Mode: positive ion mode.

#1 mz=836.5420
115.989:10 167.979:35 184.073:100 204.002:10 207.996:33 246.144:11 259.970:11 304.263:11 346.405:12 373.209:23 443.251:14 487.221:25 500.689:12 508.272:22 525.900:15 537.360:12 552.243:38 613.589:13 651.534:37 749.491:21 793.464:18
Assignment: phosphatidylserine; PS 40:6; C46H78NO10P; [M+H]+. Retention time: 5138 s.

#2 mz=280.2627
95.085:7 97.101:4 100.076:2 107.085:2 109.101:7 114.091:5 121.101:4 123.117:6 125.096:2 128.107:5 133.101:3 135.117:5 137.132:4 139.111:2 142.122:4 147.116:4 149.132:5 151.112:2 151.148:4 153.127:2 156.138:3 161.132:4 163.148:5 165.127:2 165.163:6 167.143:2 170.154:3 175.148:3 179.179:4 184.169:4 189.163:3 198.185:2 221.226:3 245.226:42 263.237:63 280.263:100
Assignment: The ion is C18H34NO+. Likely class: Fatty Acyls. Retention time: 5179 s.

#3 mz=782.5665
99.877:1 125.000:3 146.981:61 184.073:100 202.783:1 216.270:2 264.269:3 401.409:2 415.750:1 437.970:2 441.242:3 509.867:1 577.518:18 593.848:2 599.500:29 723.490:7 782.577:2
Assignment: Assigned ions: 723.490 C39H73NaO8P+, 146.981 C2H5NaO4P+. The ion is C42H82NNaO8P+. Likely class: Glycerophospholipids. Retention time: 5199 s.

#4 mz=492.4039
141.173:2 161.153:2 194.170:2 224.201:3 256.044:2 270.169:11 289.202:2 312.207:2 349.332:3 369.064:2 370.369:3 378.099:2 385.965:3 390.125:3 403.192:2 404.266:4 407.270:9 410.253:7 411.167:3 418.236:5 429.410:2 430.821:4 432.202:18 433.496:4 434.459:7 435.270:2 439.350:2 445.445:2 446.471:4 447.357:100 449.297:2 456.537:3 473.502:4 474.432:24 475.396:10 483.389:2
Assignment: No annotation. Retention time: 5217 s.

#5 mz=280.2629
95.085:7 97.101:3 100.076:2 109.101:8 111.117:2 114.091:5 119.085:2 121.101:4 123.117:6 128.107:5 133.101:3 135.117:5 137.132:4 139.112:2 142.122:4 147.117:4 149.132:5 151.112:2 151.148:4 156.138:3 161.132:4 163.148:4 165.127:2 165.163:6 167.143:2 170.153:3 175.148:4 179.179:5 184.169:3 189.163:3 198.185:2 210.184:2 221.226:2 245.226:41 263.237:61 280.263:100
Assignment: Fragments: 263.237 C18H31O+, 245.226 C18H29+. The ion is C18H34NO+. Likely class: Fatty Acyls. Retention time: 5246 s.

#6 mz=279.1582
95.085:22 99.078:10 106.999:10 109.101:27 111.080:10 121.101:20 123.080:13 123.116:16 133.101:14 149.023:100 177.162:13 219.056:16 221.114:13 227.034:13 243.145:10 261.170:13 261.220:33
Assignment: Likely formula C16H22O4 ([M+H]+, ion C16H23O4+). Likely class: Benzene and substituted derivatives. Retention time: 5247 s.
Structure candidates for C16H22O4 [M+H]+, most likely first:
- Dibutyl phthalate, CCCCOC(=O)c1ccccc1C(=O)OCCCC: 0.30
- Diisobutyl phthalate, CC(C)COC(=O)c1ccccc1C(=O)OCC(C)C: 0.05
- not listed: 0.65

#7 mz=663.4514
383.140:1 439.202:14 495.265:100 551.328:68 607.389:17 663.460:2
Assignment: C42H63O4P, seen as [M+H]+. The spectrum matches Tris(2,4-di-tert-butylphenyl)phosphate, CC(C)(C)c1ccc(OP(=O)(Oc2ccc(C(C)(C)C)cc2C(C)(C)C)Oc2ccc(C(C)(C)C)cc2C(C)(C)C)c(C(C)(C)C)c1 (MSI level 2). Isomers are not excluded. (Organic phosphoric acids and derivatives). Retention time: 5310 s.

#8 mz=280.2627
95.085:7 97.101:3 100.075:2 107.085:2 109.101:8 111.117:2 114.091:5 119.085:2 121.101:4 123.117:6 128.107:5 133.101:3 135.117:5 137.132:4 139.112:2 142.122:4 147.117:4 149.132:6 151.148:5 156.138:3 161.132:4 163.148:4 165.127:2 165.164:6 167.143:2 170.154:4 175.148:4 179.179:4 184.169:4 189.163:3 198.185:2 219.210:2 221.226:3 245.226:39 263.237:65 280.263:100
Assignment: Peaks explained: 263.237 C18H31O+, 245.226 C18H29+. The ion is C18H34NO+. Likely class: Fatty Acyls. Retention time: 5313 s.

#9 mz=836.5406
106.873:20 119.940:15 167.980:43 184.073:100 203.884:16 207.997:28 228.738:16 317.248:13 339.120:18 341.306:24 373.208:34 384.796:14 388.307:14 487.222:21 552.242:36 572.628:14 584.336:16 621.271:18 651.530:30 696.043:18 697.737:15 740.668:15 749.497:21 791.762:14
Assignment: PS 40:6, C46H78NO10P, [M+H]+; phosphatidylserine by its class-specific fragments. Retention time: 5338 s.

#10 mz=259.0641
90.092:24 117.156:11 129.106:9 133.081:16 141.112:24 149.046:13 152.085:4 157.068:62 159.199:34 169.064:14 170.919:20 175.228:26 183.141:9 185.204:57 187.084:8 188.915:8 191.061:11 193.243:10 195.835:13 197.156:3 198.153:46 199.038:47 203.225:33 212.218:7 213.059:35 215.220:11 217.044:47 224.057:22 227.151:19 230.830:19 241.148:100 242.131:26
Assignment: Unassigned. Retention time: 5349 s.

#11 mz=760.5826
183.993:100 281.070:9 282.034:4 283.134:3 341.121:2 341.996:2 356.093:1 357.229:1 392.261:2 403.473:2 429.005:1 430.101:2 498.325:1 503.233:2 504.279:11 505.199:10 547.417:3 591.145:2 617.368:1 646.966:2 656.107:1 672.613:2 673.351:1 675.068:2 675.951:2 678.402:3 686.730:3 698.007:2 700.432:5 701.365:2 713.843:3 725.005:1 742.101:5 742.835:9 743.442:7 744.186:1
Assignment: The ion is C42H83NO8P+. Likely class: Glycerophospholipids. Retention time: 5372 s.

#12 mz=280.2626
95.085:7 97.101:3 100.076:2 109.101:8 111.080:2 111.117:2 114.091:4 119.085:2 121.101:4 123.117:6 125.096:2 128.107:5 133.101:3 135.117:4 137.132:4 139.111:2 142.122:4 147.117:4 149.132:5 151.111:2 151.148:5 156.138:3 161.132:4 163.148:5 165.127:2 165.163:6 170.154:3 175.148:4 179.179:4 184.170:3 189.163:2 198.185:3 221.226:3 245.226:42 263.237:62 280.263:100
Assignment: Main product ions: 263.237 C18H31O+, 245.226 C18H29+. The ion is C18H34NO+. Likely class: Fatty Acyls. Retention time: 5380 s.

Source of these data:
Species: Mus musculus
MS platform: LTQ Orbitrap Velos
Sample metadata: treatment: West Nile virus E218A mutant; material: brain cortex; extract: MPLEx chloroform/methanol, lipid phase; method: LC-MS/MS lipidomics, positive mode, C18 150 mm; strain: C57BL/6J; time: 6 days
Project: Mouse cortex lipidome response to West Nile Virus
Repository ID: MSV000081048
